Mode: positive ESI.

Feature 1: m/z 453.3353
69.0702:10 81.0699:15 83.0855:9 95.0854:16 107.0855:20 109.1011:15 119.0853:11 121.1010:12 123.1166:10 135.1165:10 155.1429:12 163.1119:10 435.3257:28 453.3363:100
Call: The ion is C30H45O3+. Confidence 1.00. Eluted at 355 s.
Peak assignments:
69.0702 C5H9+
81.0699 C6H9+
83.0855 C6H11+
95.0854 C7H11+
107.0855 C8H11+
109.1011 C8H13+
119.0853 C9H11+
121.1010 C9H13+
123.1166 C9H15+
135.1165 C10H15+
155.1429 C10H19O+
163.1119 C11H15O+
435.3257 C30H43O2+ loss of H2O
453.3363 C30H45O3+ (precursor)

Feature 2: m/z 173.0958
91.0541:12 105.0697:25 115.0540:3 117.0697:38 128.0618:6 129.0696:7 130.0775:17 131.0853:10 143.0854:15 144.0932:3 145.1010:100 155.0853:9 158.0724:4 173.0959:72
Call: The ion is C12H13O+. Confidence 1.00. Eluted at 357 s.
Peak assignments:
91.0541 C7H7+ loss of C5H6O
105.0697 C8H9+ loss of C4H4O
117.0697 C9H9+ loss of C3H4O
129.0696 C10H9+ loss of C2H4O
130.0775 C10H10+•
131.0853 C10H11+ loss of C2H2O
143.0854 C11H11+ loss of CH2O
145.1010 C11H13+ loss of CO
155.0853 C12H11+ loss of H2O
173.0959 C12H13O+ (precursor)

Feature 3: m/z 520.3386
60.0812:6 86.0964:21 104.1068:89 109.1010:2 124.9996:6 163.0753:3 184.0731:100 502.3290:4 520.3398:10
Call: [M+H]+ of LPC 18:2, C26H50NO7P (rule-based lipid annotation). Double-bond position and branching are not determined. Eluted at 364 s.
Peak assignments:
60.0812 C3H10N+
86.0964 C5H12N+
104.1068 C5H14NO+
124.9996 C2H6O4P+
184.0731 C5H15NO4P+
520.3398 C26H51NO7P+ (precursor)

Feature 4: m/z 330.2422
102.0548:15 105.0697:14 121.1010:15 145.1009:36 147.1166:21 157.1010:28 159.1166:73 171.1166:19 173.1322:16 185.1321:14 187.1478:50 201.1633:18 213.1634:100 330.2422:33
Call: The ion is C21H32NO2+. Likely class: Prenol lipids. Confidence 0.99. Eluted at 356 s.
Peak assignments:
102.0548 C4H8NO2+
105.0697 C8H9+
121.1010 C9H13+
145.1009 C11H13+
147.1166 C11H15+
157.1010 C12H13+
159.1166 C12H15+
171.1166 C13H15+
173.1322 C13H17+
185.1321 C14H17+
187.1478 C14H19+
201.1633 C15H21+
213.1634 C16H21+
330.2422 C21H32NO2+ (precursor)

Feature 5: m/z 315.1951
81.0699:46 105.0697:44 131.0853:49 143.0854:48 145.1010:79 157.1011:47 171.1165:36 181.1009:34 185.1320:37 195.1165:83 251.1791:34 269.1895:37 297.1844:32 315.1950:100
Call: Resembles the [M+H-H2O]+ spectrum of 7-hydroxy-1,4a-dimethyl-9-oxo-7-propan-2-yl-2,3,4,4b,5,6,10,10a-octahydrophenanthrene-1-carboxylic acid (CC(C)C1(O)C=C2C(=O)CC3C(C)(C(=O)O)CCCC3(C)C2CC1, m/z 317.2111); the precursor differs by -H2. (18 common, 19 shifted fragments) Ion formula C20H27O3+. Treat the relationship as a lead only. Eluted at 336 s.
Peak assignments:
81.0699 C6H9+
105.0697 C8H9+
131.0853 C10H11+
143.0854 C11H11+
145.1010 C11H13+
157.1011 C12H13+
171.1165 C13H15+
181.1009 C14H13+
185.1320 C14H17+
195.1165 C15H15+
251.1791 C19H23+ loss of CH2O2 + H2O
269.1895 C19H25O+ loss of CH2O2
297.1844 C20H25O2+ loss of H2O
315.1950 C20H27O3+ (precursor)

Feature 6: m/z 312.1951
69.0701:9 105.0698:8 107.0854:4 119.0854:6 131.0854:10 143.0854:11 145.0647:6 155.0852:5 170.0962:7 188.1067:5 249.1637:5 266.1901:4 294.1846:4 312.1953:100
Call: The ion is C20H26NO2+. Confidence 1.00. Eluted at 365 s.
Peak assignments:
69.0701 C5H9+
105.0698 C8H9+
107.0854 C8H11+
119.0854 C9H11+
131.0854 C10H11+
143.0854 C11H11+
145.0647 C10H9O+
155.0852 C12H11+
170.0962 C12H12N+
188.1067 C12H14NO+
249.1637 C19H21+ loss of CH5NO2
266.1901 C19H24N+ loss of CH2O2
294.1846 C20H24NO+ loss of H2O
312.1953 C20H26NO2+ (precursor)

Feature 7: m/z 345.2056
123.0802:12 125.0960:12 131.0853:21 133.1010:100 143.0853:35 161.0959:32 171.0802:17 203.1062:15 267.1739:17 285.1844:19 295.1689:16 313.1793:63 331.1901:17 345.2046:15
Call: The ion is C21H29O4+. Confidence 1.00. Eluted at 359 s.
Peak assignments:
123.0802 C8H11O+
125.0960 C8H13O+
131.0853 C10H11+
133.1010 C10H13+
143.0853 C11H11+
161.0959 C11H13O+
171.0802 C12H11O+
203.1062 C13H15O2+
267.1739 C19H23O+ loss of C2H6O3
285.1844 C19H25O2+ loss of C2H4O2
295.1689 C20H23O2+ loss of CH6O2
313.1793 C20H25O3+ loss of CH4O
331.1901 C20H27O4+ loss of CH2
345.2046 C21H29O4+ (precursor)

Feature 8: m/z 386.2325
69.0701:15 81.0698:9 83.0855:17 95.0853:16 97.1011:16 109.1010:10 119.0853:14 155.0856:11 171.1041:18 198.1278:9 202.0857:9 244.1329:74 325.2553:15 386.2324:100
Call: The ion is C23H32NO4+. Confidence 0.99. Eluted at 345 s.
Peak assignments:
69.0701 C5H9+
81.0698 C6H9+
83.0855 C6H11+
95.0853 C7H11+
97.1011 C7H13+
109.1010 C8H13+
119.0853 C9H11+
155.0856 C12H11+
171.1041 C12H13N+•
198.1278 C14H16N+
202.0857 C12H12NO2+
244.1329 C15H18NO2+
386.2324 C23H32NO4+ (precursor)

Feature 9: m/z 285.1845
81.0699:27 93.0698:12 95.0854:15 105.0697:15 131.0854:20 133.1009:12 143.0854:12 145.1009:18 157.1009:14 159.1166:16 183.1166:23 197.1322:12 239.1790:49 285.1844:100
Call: The ion is C19H25O2+. Confidence 1.00. Eluted at 357 s.
Peak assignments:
81.0699 C6H9+
93.0698 C7H9+
95.0854 C7H11+
105.0697 C8H9+
131.0854 C10H11+
133.1009 C10H13+
143.0854 C11H11+
145.1009 C11H13+
157.1009 C12H13+
159.1166 C12H15+
183.1166 C14H15+
197.1322 C15H17+ loss of C4H8O2
239.1790 C18H23+ loss of CH2O2
285.1844 C19H25O2+ (precursor)

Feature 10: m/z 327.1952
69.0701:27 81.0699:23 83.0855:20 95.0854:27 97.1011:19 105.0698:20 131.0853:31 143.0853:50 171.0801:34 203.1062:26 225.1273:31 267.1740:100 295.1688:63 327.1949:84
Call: The ion is C21H27O3+. Confidence 0.99. Eluted at 360 s.
Peak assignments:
69.0701 C5H9+
81.0699 C6H9+
83.0855 C6H11+
95.0854 C7H11+
97.1011 C7H13+
105.0698 C8H9+
131.0853 C10H11+
143.0853 C11H11+
171.0801 C12H11O+
203.1062 C13H15O2+
225.1273 C16H17O+
267.1740 C19H23O+ loss of C2H4O2
295.1688 C20H23O2+ loss of CH4O
327.1949 C21H27O3+ (precursor)
Structure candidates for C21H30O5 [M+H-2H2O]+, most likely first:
0.06 COC(=O)C1=CC23CC(C)CCC2C2(C)C1C(=O)C(C(C)C)CC2(O)O3
0.04 COC(=O)C1=CC2C(CCC3(C)C=CC1(O)O3)C(C)=CC(O)C2C(C)C
0.90 none of these

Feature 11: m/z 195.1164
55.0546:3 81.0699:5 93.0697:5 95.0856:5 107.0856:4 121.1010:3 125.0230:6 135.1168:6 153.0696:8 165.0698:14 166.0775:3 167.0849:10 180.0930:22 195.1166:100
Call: The ion is C15H15+. Confidence 0.95. Eluted at 358 s.
Peak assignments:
55.0546 C4H7+
81.0699 C6H9+
93.0697 C7H9+
95.0856 C7H11+
107.0856 C8H11+ loss of C7H4
153.0696 C12H9+ loss of C3H6
165.0698 C13H9+ loss of C2H6
166.0775 C13H10+•
167.0849 C13H11+ loss of C2H4
180.0930 C14H12+•
195.1166 C15H15+ (precursor)

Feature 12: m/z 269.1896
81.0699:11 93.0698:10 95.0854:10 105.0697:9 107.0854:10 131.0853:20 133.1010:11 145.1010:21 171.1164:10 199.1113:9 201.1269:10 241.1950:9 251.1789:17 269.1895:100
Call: The ion is C19H25O+. Confidence 1.00. Eluted at 332 s.
Peak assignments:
81.0699 C6H9+
93.0698 C7H9+
95.0854 C7H11+
105.0697 C8H9+
107.0854 C8H11+
131.0853 C10H11+
133.1010 C10H13+
145.1010 C11H13+
171.1164 C13H15+ loss of C6H10O
199.1113 C14H15O+ loss of C5H10
201.1269 C14H17O+ loss of C5H8
241.1950 C18H25+ loss of CO
251.1789 C19H23+ loss of H2O
269.1895 C19H25O+ (precursor)

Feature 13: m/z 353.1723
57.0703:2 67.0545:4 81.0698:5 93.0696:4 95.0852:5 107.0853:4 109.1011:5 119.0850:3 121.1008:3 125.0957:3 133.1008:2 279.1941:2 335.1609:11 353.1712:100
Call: The ion is C20H26NaO4+. Another ion of the same compound would help confirm this. Confidence 0.93. Eluted at 330 s.
Peak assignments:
57.0703 C4H9+
67.0545 C5H7+
81.0698 C6H9+
93.0696 C7H9+
95.0852 C7H11+
107.0853 C8H11+
109.1011 C8H13+
119.0850 C9H11+
121.1008 C9H13+
125.0957 C8H13O+
133.1008 C10H13+
335.1609 C20H24NaO3+ loss of H2O
353.1712 C20H26NaO4+ (precursor)

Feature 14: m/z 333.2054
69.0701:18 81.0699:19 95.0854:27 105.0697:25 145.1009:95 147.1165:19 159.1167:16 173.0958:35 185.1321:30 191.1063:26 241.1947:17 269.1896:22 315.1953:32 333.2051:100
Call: The ion is C20H29O4+. Confidence 1.00. Eluted at 334 s.
Peak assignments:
69.0701 C5H9+
81.0699 C6H9+
95.0854 C7H11+
105.0697 C8H9+
145.1009 C11H13+
147.1165 C11H15+
159.1167 C12H15+
173.0958 C12H13O+
185.1321 C14H17+
191.1063 C12H15O2+
241.1947 C18H25+ loss of C2H4O4
269.1896 C19H25O+ loss of CH2O2 + H2O
315.1953 C20H27O3+ loss of H2O
333.2051 C20H29O4+ (precursor)

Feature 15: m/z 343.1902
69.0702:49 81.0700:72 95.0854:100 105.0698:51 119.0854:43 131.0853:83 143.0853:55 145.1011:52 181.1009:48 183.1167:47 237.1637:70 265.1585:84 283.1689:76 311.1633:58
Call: The ion is C21H27O4+. Confidence 1.00. Eluted at 362 s.
Peak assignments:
69.0702 C5H9+
81.0700 C6H9+
95.0854 C7H11+
105.0698 C8H9+
119.0854 C9H11+
131.0853 C10H11+
143.0853 C11H11+
145.1011 C11H13+
181.1009 C14H13+
183.1167 C14H15+
237.1637 C18H21+
265.1585 C19H21O+ loss of C2H6O3
283.1689 C19H23O2+ loss of C2H4O2
311.1633 C20H23O3+ loss of CH4O

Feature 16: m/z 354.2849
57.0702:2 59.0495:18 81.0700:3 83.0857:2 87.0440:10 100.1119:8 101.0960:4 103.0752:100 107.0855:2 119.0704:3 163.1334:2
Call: C17H40NO6+; most likely C17H36O6 as [M+NH4]+. No structure assigned. Likely class: Organooxygen compounds. Confidence 0.92. Eluted at 345 s.
Peak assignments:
59.0495 C3H7O+
87.0440 C4H7O2+
101.0960 C6H13O+
103.0752 C5H11O2+
Structure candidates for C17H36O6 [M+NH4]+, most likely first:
0.42 CCCCOCCOCCOCOCCOCCOCCCC
0.58 none of these

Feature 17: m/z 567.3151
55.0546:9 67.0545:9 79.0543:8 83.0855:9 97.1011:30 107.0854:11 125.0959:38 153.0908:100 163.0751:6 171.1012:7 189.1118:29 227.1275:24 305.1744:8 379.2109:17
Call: Best ion formula, uncertain: C30H47O10+. Another ion of the same compound would help confirm this. Confidence 0.83. Eluted at 337 s.
Peak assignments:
55.0546 C4H7+
67.0545 C5H7+
79.0543 C6H7+
83.0855 C6H11+
97.1011 C7H13+
107.0854 C8H11+
125.0959 C8H13O+
153.0908 C9H13O2+
163.0751 C10H11O2+
171.1012 C9H15O3+
189.1118 C9H17O4+
227.1275 C12H19O4+
305.1744 C18H25O4+
379.2109 C21H31O6+

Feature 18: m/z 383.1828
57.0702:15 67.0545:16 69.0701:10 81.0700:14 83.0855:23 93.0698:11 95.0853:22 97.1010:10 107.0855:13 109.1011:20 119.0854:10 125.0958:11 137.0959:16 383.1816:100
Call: Best ion formula, uncertain: C21H28NaO5+. Confidence 0.66. Eluted at 363 s.
Peak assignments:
57.0702 C4H9+
67.0545 C5H7+
69.0701 C5H9+
81.0700 C6H9+
83.0855 C6H11+
93.0698 C7H9+
95.0853 C7H11+
97.1010 C7H13+
107.0855 C8H11+
109.1011 C8H13+
119.0854 C9H11+
125.0958 C8H13O+
137.0959 C9H13O+
383.1816 C21H28NaO5+ (precursor)

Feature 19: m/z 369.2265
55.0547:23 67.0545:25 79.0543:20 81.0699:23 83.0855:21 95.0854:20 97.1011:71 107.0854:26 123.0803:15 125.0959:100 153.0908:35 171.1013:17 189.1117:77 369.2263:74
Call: The ion is C20H33O6+. Confidence 0.98. Eluted at 339 s.
Peak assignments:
55.0547 C4H7+
67.0545 C5H7+
79.0543 C6H7+
81.0699 C6H9+
83.0855 C6H11+
95.0854 C7H11+
97.1011 C7H13+
107.0854 C8H11+
123.0803 C8H11O+
125.0959 C8H13O+
153.0908 C9H13O2+
171.1013 C9H15O3+
189.1117 C9H17O4+
369.2263 C20H33O6+ (precursor)

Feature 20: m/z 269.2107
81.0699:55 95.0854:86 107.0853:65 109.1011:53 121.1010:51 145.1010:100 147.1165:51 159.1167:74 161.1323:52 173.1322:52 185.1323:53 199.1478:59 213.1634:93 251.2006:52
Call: Best ion formula, uncertain: C16H29O3+. Confidence 0.79. Eluted at 362 s.
Peak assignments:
81.0699 C6H9+
95.0854 C7H11+
107.0853 C8H11+
109.1011 C8H13+
121.1010 C9H13+
145.1010 C11H13+
147.1165 C11H15+
173.1322 C13H17+ loss of C3H12O3
185.1323 C14H17+ loss of C2H12O3
199.1478 C15H19+ loss of CH10O3
251.2006 C16H27O2+ loss of H2O

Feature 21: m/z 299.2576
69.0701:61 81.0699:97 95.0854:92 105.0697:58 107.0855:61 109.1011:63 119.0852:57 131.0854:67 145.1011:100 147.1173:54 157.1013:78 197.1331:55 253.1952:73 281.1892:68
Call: The ion is C18H35O3+. Confidence 1.00. Eluted at 359 s.
Peak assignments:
69.0701 C5H9+
81.0699 C6H9+
95.0854 C7H11+
105.0697 C8H9+
107.0855 C8H11+
109.1011 C8H13+
119.0852 C9H11+
131.0854 C10H11+
145.1011 C11H13+
147.1173 C11H15+
Structure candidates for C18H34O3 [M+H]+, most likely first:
0.09 10-Oxooctadecanoic acid, CCCCCCCCC(=O)CCCCCCCCC(=O)O
0.06 FA 18:1+1O, CCCCCCCCC1OC1CCCCCCCC(=O)O
0.85 none of these

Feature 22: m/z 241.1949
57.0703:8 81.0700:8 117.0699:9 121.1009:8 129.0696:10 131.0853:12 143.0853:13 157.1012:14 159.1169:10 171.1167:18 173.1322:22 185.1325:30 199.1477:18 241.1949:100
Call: The ion is C18H25+. Confidence 0.99. Eluted at 343 s.
Peak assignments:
57.0703 C4H9+
81.0700 C6H9+
117.0699 C9H9+
121.1009 C9H13+
129.0696 C10H9+
131.0853 C10H11+
143.0853 C11H11+ loss of C7H14
157.1012 C12H13+ loss of C6H12
159.1169 C12H15+ loss of C6H10
171.1167 C13H15+ loss of C5H10
173.1322 C13H17+ loss of C5H8
185.1325 C14H17+ loss of C4H8
199.1477 C15H19+ loss of C3H6
241.1949 C18H25+ (precursor)

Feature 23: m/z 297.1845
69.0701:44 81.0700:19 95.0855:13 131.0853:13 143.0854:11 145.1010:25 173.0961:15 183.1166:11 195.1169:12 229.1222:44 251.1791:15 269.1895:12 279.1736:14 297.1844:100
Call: The ion is C20H25O2+. Confidence 1.00. Eluted at 351 s.
Peak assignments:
69.0701 C5H9+
81.0700 C6H9+
95.0855 C7H11+
131.0853 C10H11+
143.0854 C11H11+
145.1010 C11H13+
173.0961 C12H13O+
183.1166 C14H15+
195.1169 C15H15+
229.1222 C15H17O2+ loss of C5H8
251.1791 C19H23+ loss of CH2O2
269.1895 C19H25O+ loss of CO
279.1736 C20H23O+ loss of H2O
297.1844 C20H25O2+ (precursor)

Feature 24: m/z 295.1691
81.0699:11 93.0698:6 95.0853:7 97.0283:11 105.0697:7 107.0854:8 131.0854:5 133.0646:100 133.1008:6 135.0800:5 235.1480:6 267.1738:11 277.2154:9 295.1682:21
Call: The ion is C20H23O2+. Confidence 0.99. Eluted at 333 s.
Peak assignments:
81.0699 C6H9+
93.0698 C7H9+
95.0853 C7H11+
97.0283 C5H5O2+
105.0697 C8H9+
107.0854 C8H11+
131.0854 C10H11+
133.0646 C9H9O+
133.1008 C10H13+
135.0800 C9H11O+
235.1480 C18H19+ loss of C2H4O2
267.1738 C19H23O+ loss of CO
295.1682 C20H23O2+ (precursor)

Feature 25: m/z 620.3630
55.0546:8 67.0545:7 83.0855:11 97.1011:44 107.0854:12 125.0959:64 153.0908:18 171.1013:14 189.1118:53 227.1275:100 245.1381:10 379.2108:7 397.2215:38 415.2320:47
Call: Best ion formula, uncertain: C30H54NO12+. Eluted at 336 s.
Peak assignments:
55.0546 C4H7+
67.0545 C5H7+
83.0855 C6H11+
97.1011 C7H13+
107.0854 C8H11+
125.0959 C8H13O+
153.0908 C9H13O2+
171.1013 C9H15O3+
189.1118 C9H17O4+
227.1275 C12H19O4+
245.1381 C12H21O5+
397.2215 C21H33O7+
415.2320 C21H35O8+

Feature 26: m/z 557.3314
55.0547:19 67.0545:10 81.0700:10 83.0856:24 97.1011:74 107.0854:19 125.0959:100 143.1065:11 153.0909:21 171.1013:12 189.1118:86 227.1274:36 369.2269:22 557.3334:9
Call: The ion is C29H49O10+. Confidence 0.91. Eluted at 333 s.
Peak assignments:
55.0547 C4H7+
67.0545 C5H7+
81.0700 C6H9+
83.0856 C6H11+
97.1011 C7H13+
107.0854 C8H11+
125.0959 C8H13O+
143.1065 C8H15O2+
153.0909 C9H13O2+
171.1013 C9H15O3+
189.1118 C9H17O4+
227.1274 C12H19O4+
369.2269 C20H33O6+
557.3334 C29H49O10+ (precursor)

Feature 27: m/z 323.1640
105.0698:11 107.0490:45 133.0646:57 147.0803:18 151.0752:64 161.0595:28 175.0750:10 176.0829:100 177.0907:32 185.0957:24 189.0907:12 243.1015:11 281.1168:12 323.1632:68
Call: Level 4: C21H23O3+. Eluted at 340 s.
Peak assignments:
105.0698 C8H9+
107.0490 C7H7O+
133.0646 C9H9O+
147.0803 C10H11O+
151.0752 C9H11O2+
161.0595 C10H9O2+
175.0750 C11H11O2+
176.0829 C11H12O2+•
177.0907 C11H13O2+
185.0957 C13H13O+
189.0907 C12H13O2+
243.1015 C15H15O3+ loss of C6H8
281.1168 C18H17O3+ loss of C3H6
323.1632 C21H23O3+ (precursor)

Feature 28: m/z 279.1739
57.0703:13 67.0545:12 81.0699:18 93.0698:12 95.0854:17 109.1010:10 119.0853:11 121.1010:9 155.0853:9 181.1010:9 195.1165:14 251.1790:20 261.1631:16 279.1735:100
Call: The ion is C20H23O+. Confidence 0.99. Eluted at 357 s.
Peak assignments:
57.0703 C4H9+
67.0545 C5H7+
81.0699 C6H9+
93.0698 C7H9+
95.0854 C7H11+
109.1010 C8H13+
119.0853 C9H11+
121.1010 C9H13+
155.0853 C12H11+
181.1010 C14H13+ loss of C6H10O
195.1165 C15H15+ loss of C5H8O
251.1790 C19H23+ loss of CO
261.1631 C20H21+ loss of H2O
279.1735 C20H23O+ (precursor)

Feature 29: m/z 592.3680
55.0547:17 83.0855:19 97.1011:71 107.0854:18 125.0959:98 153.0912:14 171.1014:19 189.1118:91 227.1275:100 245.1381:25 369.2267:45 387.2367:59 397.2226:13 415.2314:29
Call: C29H54NO11+; most likely C29H50O11 as [M+NH4]+. No structure assigned. Confidence 1.00. Eluted at 332 s.
Peak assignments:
55.0547 C4H7+
83.0855 C6H11+
97.1011 C7H13+
107.0854 C8H11+
125.0959 C8H13O+
153.0912 C9H13O2+
171.1014 C9H15O3+
189.1118 C9H17O4+
227.1275 C12H19O4+
245.1381 C12H21O5+
369.2267 C20H33O6+
387.2367 C20H35O7+
415.2314 C21H35O8+

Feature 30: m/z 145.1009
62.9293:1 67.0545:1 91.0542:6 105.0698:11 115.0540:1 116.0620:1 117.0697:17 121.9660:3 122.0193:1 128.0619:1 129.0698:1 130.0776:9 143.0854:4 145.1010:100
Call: The ion is C11H13+. May be an in-source fragment. Confidence 1.00. Eluted at 365 s.
Peak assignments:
67.0545 C5H7+ loss of C6H6
91.0542 C7H7+ loss of C4H6
105.0698 C8H9+ loss of C3H4
115.0540 C9H7+ loss of C2H6
117.0697 C9H9+ loss of C2H4
129.0698 C10H9+ loss of CH4
130.0776 C10H10+•
145.1010 C11H13+ (precursor)

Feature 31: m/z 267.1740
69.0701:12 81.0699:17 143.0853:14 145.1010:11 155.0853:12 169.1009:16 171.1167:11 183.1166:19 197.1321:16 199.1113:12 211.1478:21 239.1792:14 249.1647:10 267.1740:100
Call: The ion is C19H23O+. Confidence 1.00. Eluted at 354 s.
Peak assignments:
69.0701 C5H9+
81.0699 C6H9+
143.0853 C11H11+
145.1010 C11H13+
155.0853 C12H11+
169.1009 C13H13+ loss of C6H10O
171.1167 C13H15+ loss of C6H8O
183.1166 C14H15+ loss of C5H8O
197.1321 C15H17+ loss of C4H6O
199.1113 C14H15O+ loss of C5H8
211.1478 C16H19+ loss of C3H4O
239.1792 C18H23+ loss of CO
267.1740 C19H23O+ (precursor)

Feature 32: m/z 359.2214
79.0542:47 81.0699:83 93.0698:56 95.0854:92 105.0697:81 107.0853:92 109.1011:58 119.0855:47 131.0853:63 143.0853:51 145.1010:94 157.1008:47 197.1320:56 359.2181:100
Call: C22H30O4, [M+H]+: Canrenoic acid or an isomer (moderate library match). O=C(O)CCC1(O)CCC2C3C=CC4=CC(=O)CCC4(C)C3CCC21C. Class: Lipids and lipid-like molecules / Steroids and steroid derivatives. Eluted at 340 s.
Peak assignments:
79.0542 C6H7+
81.0699 C6H9+
93.0698 C7H9+
95.0854 C7H11+
105.0697 C8H9+
107.0853 C8H11+
119.0855 C9H11+
131.0853 C10H11+
143.0853 C11H11+
145.1010 C11H13+
157.1008 C12H13+
359.2181 C22H31O4+ (precursor)

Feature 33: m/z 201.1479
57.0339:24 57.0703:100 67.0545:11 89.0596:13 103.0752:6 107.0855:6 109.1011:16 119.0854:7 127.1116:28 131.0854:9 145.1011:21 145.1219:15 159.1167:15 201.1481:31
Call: The ion is C11H21O3+. Confidence 1.00. Eluted at 353 s.
Peak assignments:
57.0339 C3H5O+
57.0703 C4H9+
67.0545 C5H7+
103.0752 C5H11O2+ loss of C6H10O
107.0855 C8H11+ loss of C3H10O3
109.1011 C8H13+ loss of C3H8O3
119.0854 C9H11+ loss of C2H10O3
127.1116 C8H15O+ loss of C3H6O2
131.0854 C10H11+ loss of CH10O3
145.1219 C8H17O2+ loss of C3H4O
201.1481 C11H21O3+ (precursor)

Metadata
Source given for the study: environmental samples
Instrument: Q Exactive
Study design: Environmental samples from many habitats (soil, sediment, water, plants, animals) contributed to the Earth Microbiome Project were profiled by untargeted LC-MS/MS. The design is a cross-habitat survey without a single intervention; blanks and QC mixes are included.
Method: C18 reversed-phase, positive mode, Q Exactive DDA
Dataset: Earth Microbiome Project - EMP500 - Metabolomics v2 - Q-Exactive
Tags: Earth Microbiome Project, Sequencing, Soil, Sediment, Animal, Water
